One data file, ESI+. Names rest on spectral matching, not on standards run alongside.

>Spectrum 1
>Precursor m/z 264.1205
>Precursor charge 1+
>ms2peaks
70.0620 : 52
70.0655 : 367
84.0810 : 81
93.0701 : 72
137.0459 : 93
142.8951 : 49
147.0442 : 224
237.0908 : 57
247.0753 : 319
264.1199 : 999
Composition C12H19NNaO4+; not identified further. This ion alone may not settle the call. Estimated probability 0.98. Observed at 2.9 min.
Assigned peaks: 70.0655 C4H8N+ loss of C8H11NaO4; 84.0810 C5H10N+ loss of C7H9NaO4; 93.0701 C7H9+ loss of C5H10NNaO4; 147.0442 C9H7O2+ loss of C3H12NNaO2; 264.1199 C12H19NNaO4+ (precursor)

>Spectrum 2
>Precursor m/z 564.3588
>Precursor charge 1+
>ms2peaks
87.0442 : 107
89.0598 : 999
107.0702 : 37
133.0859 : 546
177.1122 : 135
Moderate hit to dodecaethylene glycol, C(COCCOCCOCCOCCOCCO)OCCOCCOCCOCCOCCOCCO; C24H50O13 as [M+NH4]+. The formula is firmer than the structure. Observed at 3.0 min.
Assigned peaks: 87.0442 C4H7O2+; 89.0598 C4H9O2+; 133.0859 C6H13O3+; 177.1122 C8H17O4+

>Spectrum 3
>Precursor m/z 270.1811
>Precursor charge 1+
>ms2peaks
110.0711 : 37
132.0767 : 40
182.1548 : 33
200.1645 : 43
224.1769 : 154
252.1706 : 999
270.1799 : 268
Likely formula C13H23N3O3 ([M+H]+, ion C13H24N3O3+). Estimated probability 0.85. Observed at 3.0 min.
Assigned peaks: 132.0767 C4H10N3O2+ loss of C9H14O; 200.1645 C11H22NO2+ loss of C2H2N2O; 252.1706 C13H22N3O2+ loss of H2O; 270.1799 C13H24N3O3+ (precursor)

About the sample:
Organism or sample type: Mus musculus
Mass spectrometer: Q Exactive
Material: feces
Method: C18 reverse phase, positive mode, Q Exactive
Setting: chronic disruption of rhythms
Social defeat: SD
Time: day -1
Latitude and longitude as deposited: 40.10 N, 107.25 W
Treatment: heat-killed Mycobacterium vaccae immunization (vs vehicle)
Strain: C57BL/6N
Title: ONR Primary - Stool
